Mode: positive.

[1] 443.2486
87.0446 6 C4H7O2+
89.0602 100 C4H9O2+
90.0635 4
107.0707 2
117.0549 4
131.0704 2
133.0860 58
134.0893 4
177.1120 13
205.1070 4
415.2539 2
Likely formula C19H38O11 ([M+H]+, ion C19H39O11+). Class: Carboxylic acids and derivatives. tR 147 s.
Chance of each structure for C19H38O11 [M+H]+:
- O=C(O)CCOCCOCCOCCOCCOCCOCCOCCOCCO (0.17)
- O=COCCOCCOCCOCCOCCOCCOCCOCCOCCO (in silico) (0.14)
- COC(=O)COCCOCCOCCOCCOCCOCCOCCOCCO (0.03)
- other (0.66)

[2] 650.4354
87.0446 28 C4H7O2+
89.0602 100 C4H9O2+
90.0635 4
103.0758 3
107.0706 3
117.0913 3
129.0911 3
131.0703 7 C6H11O3+
133.0860 63
134.0893 5
175.0966 5 C8H15O4+
177.1121 19
221.1380 3
271.0600 12
Likely formula C29H60O14 ([M+NH4]+, ion C29H64NO14+). Class: Organooxygen compounds. tR 179 s.

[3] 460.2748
87.0446 6 C4H7O2+
89.0602 100 C4H9O2+
90.0635 6
117.0548 4
133.0860 71
134.0893 6
161.0806 3
177.1120 23
178.1154 3
205.1069 9 C9H17O5+
221.1382 4
415.2534 16 C18H39O10+ (loss of CH3NO)
416.2568 4
443.2482 8 C19H39O11+ (loss of NH3)
Likely formula C19H38O11 ([M+NH4]+, ion C19H42NO11+). Class: Carboxylic acids and derivatives. tR 146 s.
Chance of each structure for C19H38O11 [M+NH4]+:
- O=COCCOCCOCCOCCOCCOCCOCCOCCOCCO (in silico) (0.18)
- O=C(O)CCOCCOCCOCCOCCOCCOCCOCCOCCO (0.12)
- other (0.70)

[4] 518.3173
87.0446 100 C4H7O2+
88.0479 5
89.0602 47 C4H9O2+
103.0394 2
131.0703 5 C6H11O3+
133.0860 34
177.1120 10
219.1227 4 C10H19O5+
501.0999 2
501.2901 4 C22H45O12+ (loss of NH3)
503.3057 4
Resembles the [M+NH4]+ spectrum of undecaethylene glycol (OCCOCCOCCOCCOCCOCCOCCOCCOCCOCCOCCO, m/z 520.3328); the precursor differs by -H2. Likely C22H44O12, observed as [M+NH4]+. The link is tentative. tR 160 s.

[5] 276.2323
91.0547 47 C7H7+
92.0580 4
184.1696 26 C11H22NO+ (loss of C7H8)
185.1729 4
276.2320 100 C18H30NO+ precursor
Likely formula C18H30NO ([M]+, ion C18H30NO+). tR 189 s.
Chance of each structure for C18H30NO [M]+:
- CC(=O)CCCCCCC[N+](C)(C)Cc1ccccc1 (in silico) (0.21)
- other (0.79)

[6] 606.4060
87.0446 25 C4H7O2+
89.0603 100 C4H9O2+
90.0635 3
101.0601 3
117.0914 3
129.0913 3
131.0704 7 C6H11O3+
133.0860 63
134.0893 4
175.0965 4 C8H15O4+
177.1121 19
181.0494 22 C9H9O4+
221.1384 3
265.1426 5 C15H21O4+
Likely formula C27H56O13 ([M+NH4]+, ion C27H60NO13+). Class: Organooxygen compounds. tR 176 s.

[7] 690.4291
87.0446 6 C4H7O2+
89.0602 40 C4H9O2+
97.1016 5 C7H13+
125.0962 7 C8H13O+
133.0860 24
177.1121 7
197.1170 3
215.1277 100 C11H19O4+
216.1310 14
259.1537 17 C13H23O5+
260.1573 3
303.1799 12 C15H27O6+
347.2061 6 C17H31O7+
655.3895 3
Likely formula C31H60O15 ([M+NH4]+, ion C31H64NO15+). tR 212 s.
Chance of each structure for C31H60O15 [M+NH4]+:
- O=C(O)CCCCCCCC(=O)OCCOCCOCCOCCOCCOCCOCCOCCOCCOCCOCCO (in silico) (0.20)
- other (0.80)

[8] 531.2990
87.0446 14 C4H7O2+
89.0602 100 C4H9O2+
90.0635 5
107.0707 2
117.0548 4 C5H9O3+
117.0911 2
131.0703 4 C6H11O3+
133.0860 60
134.0892 4
177.1120 14
205.1069 6 C9H17O5+
Composition C23H47O13+; not identified further. tR 158 s.

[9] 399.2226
87.0446 5 C4H7O2+
89.0602 100 C4H9O2+
90.0635 5
133.0860 56
134.0893 5
167.0701 11 C9H11O3+
177.1120 13
205.1070 4
217.0858 8 C13H13O3+
315.0858 12
330.1093 18
351.1223 4
371.2274 3
383.1485 9
Likely formula C17H34O10 ([M+H]+, ion C17H35O10+). tR 139 s.
Chance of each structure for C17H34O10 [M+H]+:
- O=COCCOCCOCCOCCOCCOCCOCCOCCO (in silico) (0.18)
- O=C(O)CCOCCOCCOCCOCCOCCOCCOCCO (0.09)
- other (0.73)

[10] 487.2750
87.0446 9 C4H7O2+
89.0602 100 C4H9O2+
90.0634 5
107.0706 2
117.0548 4 C5H9O3+
131.0705 2
133.0859 59
134.0892 5
161.0806 2
177.1120 14
205.1069 6 C9H17O5+
Composition C21H43O12+; not identified further. Class: Carboxylic acids and derivatives. tR 153 s.

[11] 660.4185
80.0550 9
85.0289 12 C4H5O2+
87.0446 25 C4H7O2+
89.0602 100 C4H9O2+
102.0678 7
133.0860 60
145.0497 10 C6H9O4+
177.1120 23
181.0494 20 C9H9O4+
215.1277 11 C11H19O4+
229.1432 81 C12H21O4+
230.1465 12
273.1692 12 C14H25O5+
317.1958 9 C16H29O6+
Likely formula C30H58O14 ([M+NH4]+, ion C30H62NO14+). tR 227 s.
Chance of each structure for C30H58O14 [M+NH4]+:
- O=C(CCCCCCCCC(=O)OCCOCCOCCOCCOCCO)OCCOCCOCCOCCOCCO (in silico) (0.11)
- O=C(O)CCCCCCCCC(=O)OCCOCCOCCOCCOCCOCCOCCOCCOCCOCCO (in silico) (0.05)
- other (0.84)

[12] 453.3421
96.0812 11 C6H10N+
113.1076 6 C6H13N2+
114.0915 34 C6H12NO+
209.1647 38 C12H21N2O+
210.1680 5
226.1912 12 C12H24N3O+
227.1752 6 C12H23N2O2+
228.1592 11 C12H22NO3+
322.2484 36 C18H32N3O2+
323.2523 9
340.2576 6
435.3326 61 C24H43N4O3+ (loss of H2O)
436.3358 21
453.3430 100 C24H45N4O4+ precursor
Composition C24H45N4O4+; not identified further. Class: Lactams. tR 141 s.

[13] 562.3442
87.0446 100 C4H7O2+
88.0479 5
89.0602 52 C4H9O2+
103.0394 3
131.0704 5 C6H11O3+
133.0860 35
167.0704 2
177.1121 11
219.1225 4
221.1384 2
545.3170 3
547.3310 4
Likely formula C24H48O13 ([M+NH4]+, ion C24H52NO13+). Class: Organooxygen compounds. tR 165 s.
Chance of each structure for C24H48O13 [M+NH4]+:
- CC(=O)OCCOCCOCCOCCOCCOCCOCCOCCOCCOCCOCCO (in silico) (0.22)
- other (0.78)

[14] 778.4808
87.0446 8 C4H7O2+
89.0602 42 C4H9O2+
97.1016 5 C7H13+
99.0444 3
125.0962 6 C8H13O+
133.0860 25
177.1120 7
197.1170 4
215.1277 100 C11H19O4+
216.1310 12
241.1431 4 C13H21O4+
259.1537 18 C13H23O5+
303.1798 12 C15H27O6+
347.2060 6 C17H31O7+
Likely formula C35H68O17 ([M+NH4]+, ion C35H72NO17+). tR 217 s.
Chance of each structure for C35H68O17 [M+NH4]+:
- O=C(O)CCCCCCCC(=O)OCCOCCOCCOCCOCCOCCOCCOCCOCCOCCOCCOCCOCCO (in silico) (0.22)
- other (0.78)

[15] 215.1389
79.0548 5 C6H7+
83.0861 6 C6H11+
95.0859 12 C7H11+
97.1016 13 C7H13+
107.0858 6 C8H11+
109.1015 17 C8H13+
119.0858 4 C9H11+ (loss of CH8N2O3)
125.0962 9 C8H13O+ (loss of C2H6N2O2)
137.0961 17 C9H13O+ (loss of CH6N2O2)
154.1226 100 C9H16NO+ (loss of CH3NO2)
155.1260 12
172.1330 41 C9H18NO2+ (loss of HNCO)
173.1364 6
197.1289 3
Composition C10H19N2O3+; not identified further. tR 137 s.

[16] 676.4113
83.0861 7 C6H11+
87.0446 10 C4H7O2+
89.0602 53 C4H9O2+
111.0808 4
133.0860 31
177.1120 10
183.1014 7 C10H15O3+
201.1120 100 C10H17O4+
202.1154 12
227.1270 4
245.1382 21 C12H21O5+
289.1642 15 C14H25O6+
333.1904 7 C16H29O7+
641.3742 4
Likely formula C30H58O15 ([M+NH4]+, ion C30H62NO15+). tR 199 s.
Chance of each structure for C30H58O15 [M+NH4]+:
- O=C(O)CCCCCCC(=O)OCCOCCOCCOCCOCCOCCOCCOCCOCCOCCOCCO (in silico) (0.07)
- O=C(CCCCCCC(=O)OCCOCCOCCOCCOCCOCCO)OCCOCCOCCOCCOCCO (in silico) (0.04)
- other (0.89)

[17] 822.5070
87.0446 8 C4H7O2+
89.0602 46 C4H9O2+
97.1016 5 C7H13+
125.0962 6 C8H13O+
133.0860 30
177.1122 8
197.1173 4
215.1278 100 C11H19O4+
216.1311 12
241.1436 4
259.1539 17 C13H23O5+
260.1575 3
303.1799 13 C15H27O6+
347.2062 6 C17H31O7+
Likely formula C37H72O18 ([M+NH4]+, ion C37H76NO18+). tR 218 s.
Chance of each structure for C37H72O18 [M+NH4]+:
- O=C(O)CCCCCCCC(=O)OCCOCCOCCOCCOCCOCCOCCOCCOCCOCCOCCOCCOCCOCCO (in silico) (0.17)
- other (0.83)

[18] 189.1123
79.0548 7 C6H7+
81.0705 7 C6H9+
83.0861 29 C6H11+
93.0703 4 C7H9+ (loss of C2H8O4)
97.1016 95 C7H13+ (loss of C2H4O4)
98.1049 9
107.0859 20 C8H11+ (loss of CH6O4)
125.0963 100 C8H13O+ (loss of CH2O2 + H2O)
126.0995 11
135.0805 7 C9H11O+ (loss of 3 H2O)
143.1066 5 C8H15O2+ (loss of CH2O2)
153.0909 5 C9H13O2+ (loss of 2 H2O)
171.1016 6 C9H15O3+ (loss of H2O)
189.1121 45 C9H17O4+ precursor
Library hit: Azelaic acid; C9H16O4; [M+H]+; O=C(O)CCCCCCCC(=O)O. A positional isomer or stereoisomer could give the same spectrum. Class: Lipids and lipid-like molecules / Fatty Acyls. tR 169 s.

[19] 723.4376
87.0446 20 C4H7O2+
89.0602 100 C4H9O2+ (*CCOCCO)
90.0635 4
103.0393 16 C4H7O3+
107.0706 2
117.0913 2
131.0703 6 C6H11O3+
133.0860 63
134.0893 4
175.0966 3
177.1120 15
[M+H]+ of C32H66O17: HO-PEG16-OH, OCCOCCOCCOCCOCCOCCOCCOCCOCCOCCOCCOCCOCCOCCOCCOCCO. Class: Organooxygen compounds. tR 162 s.
Chance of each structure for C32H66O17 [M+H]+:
- HO-PEG16-OH, OCCOCCOCCOCCOCCOCCOCCOCCOCCOCCOCCOCCOCCOCCOCCOCCO (0.94)
- other (0.06)

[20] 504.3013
87.0446 8 C4H7O2+
89.0602 100 C4H9O2+
90.0634 5
117.0548 5 C5H9O3+
131.0703 3
133.0860 71
134.0893 5
161.0806 3
177.1120 21
205.1070 11 C9H17O5+
221.1380 4
459.2795 9 C20H43O11+ (loss of CH3NO)
460.2840 3
487.2739 6 C21H43O12+ (loss of NH3)
Likely formula C21H42O12 ([M+NH4]+, ion C21H46NO12+). Class: Carboxylic acids and derivatives. tR 153 s.
Chance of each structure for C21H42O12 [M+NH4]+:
- O=C(O)CCOCCOCCOCCOCCOCCOCCOCCOCCOCCO (0.15)
- COC(=O)COCCOCCOCCOCCOCCOCCOCCOCCOCCO (0.07)
- other (0.78)

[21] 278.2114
91.0547 44 C7H7+
92.0580 4
97.1015 2 C7H13+
125.0962 4 C8H13O+
149.0232 1
171.1017 1
186.1488 25 C10H20NO2+ (loss of C7H8)
187.1522 3
189.1120 6
227.1276 9
231.9815 1
234.1346 1
245.1382 8
278.2112 100 C17H28NO2+ precursor
Likely formula C17H28NO2 ([M]+, ion C17H28NO2+). tR 158 s.
Chance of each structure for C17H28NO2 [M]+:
- C[N+](C)(CCCCCCCC(=O)O)Cc1ccccc1 (in silico) (0.20)
- other (0.80)

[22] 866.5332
87.0446 12 C4H7O2+
89.0602 55 C4H9O2+
97.1027 6
125.0977 7
131.0704 3
133.0860 34
177.1146 11
197.1175 4 C11H17O3+
215.1276 100 C11H19O4+
216.1311 13
241.1434 6 C13H21O4+
259.1535 19 C13H23O5+
303.1797 14 C15H27O6+
347.2061 6 C17H31O7+
Likely formula C39H76O19 ([M+NH4]+, ion C39H80NO19+). tR 220 s.
Chance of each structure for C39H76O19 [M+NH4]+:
- O=C(O)CCCCCCCC(=O)OCCOCCOCCOCCOCCOCCOCCOCCOCCOCCOCCOCCOCCOCCOCCO (in silico) (0.20)
- other (0.80)

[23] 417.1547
89.0602 12 C4H9O2+
99.0445 12 C5H7O2+
121.0769 7
133.0861 7
149.0598 7 C9H9O2+
163.0755 6 C10H11O2+
167.0702 100 C9H11O3+
168.0759 10
173.0622 20
181.0494 57 C9H9O4+
191.0701 37 C11H11O3+
205.0860 8 C12H13O3+
233.0806 9 C13H13O4+
387.1435 11 C21H23O7+ (loss of CH2O)
Composition C22H25O8+; not identified further. Class: Furanoid lignans. tR 221 s.

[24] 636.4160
87.0446 12 C4H7O2+
89.0602 100 C4H9O2+
90.0635 5
131.0704 5 C6H11O3+
133.0860 79
134.0893 5
175.0966 4 C8H15O4+
177.1121 28
178.1154 3
221.1383 6 C10H21O5+
591.3579 11 C26H55O14+ (loss of C2H7N)
592.3620 4
636.4161 17 C28H62NO14+ precursor
Likely formula C28H58O14 ([M+NH4]+, ion C28H62NO14+). Class: Organooxygen compounds. tR 149 s.
Chance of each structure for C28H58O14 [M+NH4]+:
- CCOCCOCCOCCOCCOCCOCCOCCOCCOCCOCCOCCOCCOCCO (0.19)
- OCCOCCOCCOCCOCCOCCOCCCCOCCOCCOCCOCCOCCOCCO (in silico) (0.13)
- other (0.68)

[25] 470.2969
85.0290 8 C4H5O2+
87.0446 5 C4H7O2+
89.0602 27 C4H9O2+
97.1016 4
125.0962 5 C8H13O+
127.0390 4
133.0860 13
145.0495 6 C6H9O4+
177.1121 4
215.1277 100 C11H19O4+
216.1311 14
259.1539 10
303.1797 8
435.2588 10 C21H39O9+ (loss of H2O + NH3)
Likely formula C21H40O10 ([M+NH4]+, ion C21H44NO10+). tR 202 s.
Chance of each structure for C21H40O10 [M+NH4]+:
- O=C(O)CCCCCCCC(=O)OCCOCCOCCOCCOCCOCCO (in silico) (0.19)
- other (0.81)

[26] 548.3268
87.0446 10 C4H7O2+
89.0602 100 C4H9O2+
90.0634 5
117.0548 4 C5H9O3+
131.0703 4
133.0860 67
134.0892 5
161.0808 3
177.1120 20
205.1070 9 C9H17O5+
221.1381 4
249.1333 2
503.3064 5 C22H47O12+ (loss of CH3NO)
531.2999 5 C23H47O13+ (loss of NH3)
Likely formula C23H46O13 ([M+NH4]+, ion C23H50NO13+). Class: Carboxylic acids and derivatives. tR 158 s.
Chance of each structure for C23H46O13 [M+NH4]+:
- O=C(O)CCOCCOCCOCCOCCOCCOCCOCCOCCOCCOCCO (0.20)
- COC(=O)COCCOCCOCCOCCOCCOCCOCCOCCOCCOCCO (0.12)
- O=COCCOCCOCCOCCOCCOCCOCCOCCOCCOCCOCCO (in silico) (0.11)
- other (0.57)

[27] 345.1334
89.0602 6 C4H9O2+
211.0753 100 C14H11O2+
212.0786 19
223.0750 4 C15H11O2+
225.0908 35 C15H13O2+
226.0942 6
245.0957 6 C18H13O+
249.0908 6 C17H13O2+ (loss of C2H8O4)
253.0858 5 C16H13O3+ (loss of C3H8O3)
263.1064 16 C18H15O2+ (loss of CH6O4)
264.1098 4
273.0908 9 C19H13O2+ (loss of H8O4)
291.1013 13 C19H15O3+ (loss of 3 H2O)
309.1118 13 C19H17O4+ (loss of 2 H2O)
Likely formula C19H20O6 ([M+H]+, ion C19H21O6+). tR 144 s.
Chance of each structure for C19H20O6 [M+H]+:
- carpinontriol B, O=C1CCc2ccc(O)c(c2)-c2cc(ccc2O)CC(O)C(O)C1O (0.13)
- Carpinontriol A, O=C1CC(O)C(O)Cc2ccc(O)c(c2)-c2cc(ccc2O)CC1O (0.11)
- O=C1CC(O)Cc2ccc(O)c(c2)-c2cc(ccc2O)CC(O)C1O (0.04)
- other (0.72)

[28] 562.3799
87.0446 22 C4H7O2+
89.0602 100 C4H9O2+
90.0634 4
103.0757 3
107.0707 2
117.0911 3
129.0910 2 C7H13O2+
131.0703 6 C6H11O3+
133.0860 66
134.0893 4
175.0966 3 C8H15O4+
177.1120 21
221.1379 3 C10H21O5+
547.3321 3
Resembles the [M+NH4]+ spectrum of undecaethylene glycol (OCCOCCOCCOCCOCCOCCOCCOCCOCCOCCOCCO, m/z 520.3328); the precursor differs by +C3H6. Ion C25H56NO12+, neutral C25H52O12. The link is tentative. tR 172 s.

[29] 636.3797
87.0446 16 C4H7O2+
89.0602 100 C4H9O2+
90.0635 5
117.0549 5 C5H9O3+
117.0912 3 C6H13O2+
131.0704 5
133.0860 68
134.0893 5
161.0808 3 C7H13O4+
175.0965 4
177.1121 21
205.1070 13 C9H17O5+
221.1382 4 C10H21O5+
636.3831 3 C27H58NO15+ precursor
Level 3: related to the [M+NH4]+ ion of HO-PEG13-OH, OCCOCCOCCOCCOCCOCCOCCOCCOCCOCCOCCOCCOCCO, with +CO (+27.9949 Da). Formula C27H54O15, [M+NH4]+. The scaffold is a hypothesis. tR 166 s.

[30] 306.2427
91.0547 43 C7H7+
92.0580 3
107.0495 24 C7H7O+
131.0492 20 C9H7O+
133.0648 6 C9H9O+
147.0804 4 C10H11O+
159.0804 5 C11H11O+
173.0960 9
187.1117 8
189.1273 2
213.1274 4
214.1799 26 C12H24NO2+ (loss of C7H8)
215.1833 4
306.2425 100 C19H32NO2+ precursor
Likely formula C19H32NO2 ([M]+, ion C19H32NO2+). tR 198 s.
Chance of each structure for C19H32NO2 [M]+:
- C[N+](C)(CCCCCCCCCC(=O)O)Cc1ccccc1 (in silico) (0.14)
- other (0.86)

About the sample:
Sample origin: Homo sapiens
Mass spectrometer: Q Exactive
Preparation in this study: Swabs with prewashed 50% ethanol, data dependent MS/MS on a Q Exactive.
Material: skin or object surface swab
Extract: 50% ethanol swab
Study: MS Group 4 Person 4.1 through 4.4
